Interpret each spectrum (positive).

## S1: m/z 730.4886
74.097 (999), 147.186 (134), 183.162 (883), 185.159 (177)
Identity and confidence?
Unknown. Retention time: 531 s.

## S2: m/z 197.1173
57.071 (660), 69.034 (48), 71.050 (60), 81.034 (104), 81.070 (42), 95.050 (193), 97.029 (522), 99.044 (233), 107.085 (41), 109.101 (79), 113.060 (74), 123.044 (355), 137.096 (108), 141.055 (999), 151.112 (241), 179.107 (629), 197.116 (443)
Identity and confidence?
The ion is C11H17O3+. Retention time: 570 s.
Fragment ions: 57.071 C4H9+; 69.034 C4H5O+; 71.050 C4H7O+; 81.034 C5H5O+; 81.070 C6H9+; 95.050 C6H7O+; 97.029 C5H5O2+; 99.044 C5H7O2+ (loss of C6H10O); 107.085 C8H11+ (loss of C3H6O3); 109.101 C8H13+ (loss of C3H4O3); 113.060 C6H9O2+ (loss of C5H8O); 123.044 C7H7O2+ (loss of C4H10O); 137.096 C9H13O+ (loss of C2H4O2); 141.055 C7H9O3+ (loss of C4H8); 151.112 C10H15O+ (loss of CH2O2); 179.107 C11H15O2+ (loss of H2O); 197.116 C11H17O3+ (precursor)

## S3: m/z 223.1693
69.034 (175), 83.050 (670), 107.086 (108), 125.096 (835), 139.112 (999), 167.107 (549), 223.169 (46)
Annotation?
The ion is C14H23O2+. Retention time: 562 s.
Fragment ions: 69.034 C4H5O+; 83.050 C5H7O+; 107.086 C8H11+; 125.096 C8H13O+ (loss of C6H10O); 139.112 C9H15O+ (loss of C5H8O); 167.107 C10H15O2+ (loss of C4H8); 223.169 C14H23O2+ (precursor)

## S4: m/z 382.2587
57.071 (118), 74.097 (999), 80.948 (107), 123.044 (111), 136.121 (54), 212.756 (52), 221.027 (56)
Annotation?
The ion is C21H36NO5+. Retention time: 569 s.
Fragment ions: 57.071 C4H9+; 74.097 C4H12N+; 123.044 C7H7O2+

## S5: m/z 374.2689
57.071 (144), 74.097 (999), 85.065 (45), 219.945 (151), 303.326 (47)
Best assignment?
The ion is C23H36NO3+. Retention time: 557 s.
Ranked candidates for C23H35NO3 [M+H]+: CC(C)CNC(=O)C1CC2C3CCC4OC(=O)C=CC4(C)C3CCC2(C)C1, p=0.04; CC(C)CNC(=O)C1CCC2C3CCC4OC(=O)C=CC4(C)C3CCC12C, p=0.04; CC(C)CNC(=O)CCCCCCCCCC=Cc1ccc2c(c1)OCO2 (in silico), p=0.04; something else, p=0.88
Fragment ions: 57.071 C4H9+; 74.097 C4H12N+; 85.065 C5H9O+

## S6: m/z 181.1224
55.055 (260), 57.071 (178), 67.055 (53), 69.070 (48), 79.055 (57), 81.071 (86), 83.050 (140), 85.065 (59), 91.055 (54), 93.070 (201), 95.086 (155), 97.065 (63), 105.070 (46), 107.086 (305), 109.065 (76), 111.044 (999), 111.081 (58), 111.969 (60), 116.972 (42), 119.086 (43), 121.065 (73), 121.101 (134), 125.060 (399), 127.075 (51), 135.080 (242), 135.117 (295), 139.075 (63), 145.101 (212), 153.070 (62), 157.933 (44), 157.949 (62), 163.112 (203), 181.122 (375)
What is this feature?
Likely formula C11H16O2 ([M+H]+, ion C11H17O2+). Retention time: 439 s.
Fragment ions: 55.055 C4H7+; 57.071 C4H9+; 67.055 C5H7+; 69.070 C5H9+; 79.055 C6H7+; 81.071 C6H9+; 83.050 C5H7O+ (loss of C6H10O); 85.065 C5H9O+ (loss of C6H8O); 91.055 C7H7+ (loss of C4H10O2); 93.070 C7H9+ (loss of C4H8O2); 95.086 C7H11+ (loss of C4H6O2); 97.065 C6H9O+ (loss of C5H8O); 105.070 C8H9+ (loss of C3H8O2); 107.086 C8H11+ (loss of C3H6O2); 109.065 C7H9O+ (loss of C4H8O); 111.044 C6H7O2+ (loss of C5H10); 111.081 C7H11O+ (loss of C4H6O); 119.086 C9H11+ (loss of C2H6O2); 121.065 C8H9O+ (loss of C3H8O); 121.101 C9H13+ (loss of C2H4O2); 125.060 C7H9O2+ (loss of C4H8); 127.075 C7H11O2+ (loss of C4H6); 135.080 C9H11O+ (loss of C2H6O); 135.117 C10H15+ (loss of CH2O2); 139.075 C8H11O2+ (loss of C3H6); 145.101 C11H13+ (loss of 2 H2O); 163.112 C11H15O+ (loss of H2O); 181.122 C11H17O2+ (precursor)

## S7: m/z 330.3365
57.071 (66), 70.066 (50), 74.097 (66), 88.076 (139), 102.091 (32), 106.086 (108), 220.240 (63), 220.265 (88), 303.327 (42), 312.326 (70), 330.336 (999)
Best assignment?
The ion is C20H44NO2+. Retention time: 552 s.
Fragment ions: 57.071 C4H9+; 330.336 C20H44NO2+ (precursor)

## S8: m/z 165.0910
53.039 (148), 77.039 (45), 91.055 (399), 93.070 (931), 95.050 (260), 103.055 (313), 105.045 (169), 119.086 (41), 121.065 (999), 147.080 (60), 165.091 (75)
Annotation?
The ion is C10H13O2+. Retention time: 604 s.
Fragment ions: 53.039 C4H5+; 77.039 C6H5+ (loss of C4H8O2); 91.055 C7H7+ (loss of C3H6O2); 93.070 C7H9+ (loss of C3H4O2); 95.050 C6H7O+ (loss of C4H6O); 103.055 C8H7+ (loss of C2H6O2); 119.086 C9H11+ (loss of CH2O2); 121.065 C8H9O+ (loss of C2H4O); 147.080 C10H11O+ (loss of H2O); 165.091 C10H13O2+ (precursor)

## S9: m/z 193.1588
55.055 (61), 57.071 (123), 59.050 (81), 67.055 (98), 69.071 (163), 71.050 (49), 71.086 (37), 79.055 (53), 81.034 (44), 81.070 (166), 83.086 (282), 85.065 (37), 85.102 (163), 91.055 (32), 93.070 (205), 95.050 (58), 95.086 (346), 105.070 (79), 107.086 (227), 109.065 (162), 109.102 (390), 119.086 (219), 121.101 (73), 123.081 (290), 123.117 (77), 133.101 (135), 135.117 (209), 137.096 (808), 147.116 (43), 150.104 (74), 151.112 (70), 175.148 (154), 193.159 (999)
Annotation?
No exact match. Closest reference: 2,4,7,9-Tetramethyl-5-decyne-4,7-diol, CC(C)CC(C)(O)C#CC(C)(O)CC(C)C ([M+H-H2O]+ 209.1900), shifted by -16.0313 (-CH4). That gives C13H21O+. The scaffold is a hypothesis. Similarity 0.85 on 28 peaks. Retention time: 589 s.
Fragment ions: 55.055 C4H7+; 57.071 C4H9+; 59.050 C3H7O+; 67.055 C5H7+; 69.071 C5H9+; 71.086 C5H11+; 79.055 C6H7+; 81.034 C5H5O+; 81.070 C6H9+; 83.086 C6H11+; 85.065 C5H9O+; 85.102 C6H13+; 91.055 C7H7+; 93.070 C7H9+; 95.050 C6H7O+ (loss of C7H14); 95.086 C7H11+ (loss of C6H10O); 105.070 C8H9+ (loss of C5H12O); 107.086 C8H11+ (loss of C5H10O); 109.065 C7H9O+ (loss of C6H12); 109.102 C8H13+ (loss of C5H8O); 119.086 C9H11+ (loss of C4H10O); 121.101 C9H13+ (loss of C4H8O); 123.081 C8H11O+ (loss of C5H10); 123.117 C9H15+ (loss of C4H6O); 133.101 C10H13+ (loss of C3H8O); 135.117 C10H15+ (loss of C3H6O); 137.096 C9H13O+ (loss of C4H8); 151.112 C10H15O+ (loss of C3H6); 175.148 C13H19+ (loss of H2O); 193.159 C13H21O+ (precursor)

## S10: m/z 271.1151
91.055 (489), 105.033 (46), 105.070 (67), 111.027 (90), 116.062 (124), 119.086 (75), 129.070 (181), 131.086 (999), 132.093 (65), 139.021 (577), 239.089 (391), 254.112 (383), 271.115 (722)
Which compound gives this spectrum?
The ion is C17H19OS+. Retention time: 567 s.
Fragment ions: 91.055 C7H7+; 105.033 C7H5O+; 105.070 C8H9+; 111.027 C6H7S+; 116.062 C9H8+•; 119.086 C9H11+; 129.070 C10H9+; 131.086 C10H11+; 139.021 C7H7OS+; 239.089 C16H15S+ (loss of CH4O); 254.112 C17H18S+•; 271.115 C17H19OS+ (precursor)

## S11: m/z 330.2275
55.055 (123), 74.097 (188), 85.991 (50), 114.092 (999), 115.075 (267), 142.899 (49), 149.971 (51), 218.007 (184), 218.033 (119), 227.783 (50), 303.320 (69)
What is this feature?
The ion is C17H32NO5+. Retention time: 468 s.
Fragment ions: 55.055 C4H7+; 74.097 C4H12N+; 114.092 C6H12NO+; 115.075 C6H11O2+

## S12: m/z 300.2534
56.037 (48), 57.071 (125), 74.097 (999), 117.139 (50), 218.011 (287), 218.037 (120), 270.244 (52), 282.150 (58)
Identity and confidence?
The ion is C17H34NO3+. Retention time: 450 s.
Fragment ions: 57.071 C4H9+; 74.097 C4H12N+; 270.244 C16H32NO2+ (loss of CH2O)

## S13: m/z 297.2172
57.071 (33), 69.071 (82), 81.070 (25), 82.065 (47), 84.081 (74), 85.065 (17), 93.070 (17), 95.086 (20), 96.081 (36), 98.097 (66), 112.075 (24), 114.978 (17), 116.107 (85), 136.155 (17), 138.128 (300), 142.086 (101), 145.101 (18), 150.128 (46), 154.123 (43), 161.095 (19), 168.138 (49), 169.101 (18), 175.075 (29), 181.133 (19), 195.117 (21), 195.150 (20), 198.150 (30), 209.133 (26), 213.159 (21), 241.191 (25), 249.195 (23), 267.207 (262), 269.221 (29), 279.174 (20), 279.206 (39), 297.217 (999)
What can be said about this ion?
The ion is C16H29N2O3+. Retention time: 546 s.
Fragment ions: 57.071 C4H9+; 69.071 C5H9+; 81.070 C6H9+; 82.065 C5H8N+; 84.081 C5H10N+; 85.065 C5H9O+; 93.070 C7H9+; 95.086 C7H11+; 96.081 C6H10N+; 98.097 C6H12N+; 112.075 C6H10NO+; 116.107 C6H14NO+; 138.128 C9H16N+; 142.086 C7H12NO2+; 145.101 C11H13+; 150.128 C10H16N+; 154.123 C9H16NO+; 168.138 C10H18NO+; 169.101 C13H13+; 181.133 C10H17N2O+; 195.150 C11H19N2O+; 198.150 C11H20NO2+ (loss of C5H9NO); 241.191 C13H25N2O2+ (loss of C3H4O); 267.207 C15H27N2O2+ (loss of CH2O); 297.217 C16H29N2O3+ (precursor)

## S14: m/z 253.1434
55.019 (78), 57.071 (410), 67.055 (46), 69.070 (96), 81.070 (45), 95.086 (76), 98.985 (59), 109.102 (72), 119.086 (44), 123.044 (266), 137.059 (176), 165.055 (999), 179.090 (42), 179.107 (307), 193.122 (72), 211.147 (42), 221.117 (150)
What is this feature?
Likely formula C14H20O4 ([M+H]+, ion C14H21O4+). Retention time: 548 s.
Fragment ions: 55.019 C3H3O+; 57.071 C4H9+; 67.055 C5H7+; 69.070 C5H9+; 81.070 C6H9+; 95.086 C7H11+; 109.102 C8H13+; 119.086 C9H11+; 123.044 C7H7O2+; 137.059 C8H9O2+; 165.055 C9H9O3+ (loss of C5H12O); 179.107 C11H15O2+ (loss of C3H6O2); 193.122 C12H17O2+ (loss of C2H4O2); 221.117 C13H17O3+ (loss of CH4O)

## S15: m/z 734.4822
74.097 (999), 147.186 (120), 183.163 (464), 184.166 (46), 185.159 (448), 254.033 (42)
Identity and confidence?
No annotation. Retention time: 565 s.

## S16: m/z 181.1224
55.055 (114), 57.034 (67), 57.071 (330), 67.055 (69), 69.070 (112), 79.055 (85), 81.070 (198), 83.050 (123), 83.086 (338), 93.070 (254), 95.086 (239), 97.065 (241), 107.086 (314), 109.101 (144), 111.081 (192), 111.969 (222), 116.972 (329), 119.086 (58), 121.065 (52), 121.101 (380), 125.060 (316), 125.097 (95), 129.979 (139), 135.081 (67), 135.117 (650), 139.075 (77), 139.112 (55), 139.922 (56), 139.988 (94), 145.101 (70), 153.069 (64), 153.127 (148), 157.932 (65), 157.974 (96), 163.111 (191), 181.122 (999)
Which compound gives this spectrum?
Likely formula C11H16O2 ([M+H]+, ion C11H17O2+). Retention time: 572 s.
Fragment ions: 55.055 C4H7+; 57.034 C3H5O+; 57.071 C4H9+; 67.055 C5H7+; 69.070 C5H9+; 79.055 C6H7+; 81.070 C6H9+; 83.050 C5H7O+ (loss of C6H10O); 83.086 C6H11+ (loss of C5H6O2); 93.070 C7H9+ (loss of C4H8O2); 95.086 C7H11+ (loss of C4H6O2); 97.065 C6H9O+ (loss of C5H8O); 107.086 C8H11+ (loss of C3H6O2); 109.101 C8H13+ (loss of C3H4O2); 111.081 C7H11O+ (loss of C4H6O); 119.086 C9H11+ (loss of C2H6O2); 121.065 C8H9O+ (loss of C3H8O); 121.101 C9H13+ (loss of C2H4O2); 125.060 C7H9O2+ (loss of C4H8); 125.097 C8H13O+ (loss of C3H4O); 135.081 C9H11O+ (loss of C2H6O); 135.117 C10H15+ (loss of CH2O2); 139.075 C8H11O2+ (loss of C3H6); 139.112 C9H15O+ (loss of C2H2O); 145.101 C11H13+ (loss of 2 H2O); 153.127 C10H17O+ (loss of CO); 163.111 C11H15O+ (loss of H2O); 181.122 C11H17O2+ (precursor)

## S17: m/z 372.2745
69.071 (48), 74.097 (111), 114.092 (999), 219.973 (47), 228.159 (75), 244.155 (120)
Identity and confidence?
The ion is C20H38NO5+. Retention time: 506 s.
Fragment ions: 69.071 C5H9+; 74.097 C4H12N+; 114.092 C6H12NO+; 244.155 C12H22NO4+

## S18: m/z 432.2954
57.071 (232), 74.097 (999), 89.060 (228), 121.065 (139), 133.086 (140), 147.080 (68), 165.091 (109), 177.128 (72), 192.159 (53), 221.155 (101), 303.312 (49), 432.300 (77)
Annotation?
The ion is C22H42NO7+. Retention time: 518 s.
Fragment ions: 57.071 C4H9+; 89.060 C4H9O2+; 121.065 C8H9O+; 133.086 C6H13O3+; 147.080 C10H11O+; 165.091 C10H13O2+; 177.128 C12H17O+; 192.159 C9H22NO3+; 432.300 C22H42NO7+ (precursor)

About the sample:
Source given for the study: environmental samples
Instrument: Q Exactive
Preparation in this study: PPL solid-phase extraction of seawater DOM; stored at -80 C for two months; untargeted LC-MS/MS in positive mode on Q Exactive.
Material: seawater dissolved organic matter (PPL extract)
Method: LC-MS/MS positive mode, Q Exactive
Setting: shipboard incubation experiment
Dataset: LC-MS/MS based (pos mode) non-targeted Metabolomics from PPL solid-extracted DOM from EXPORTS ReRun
Keywords: dom, EXPORTS, Marine Metabolomics
Accession: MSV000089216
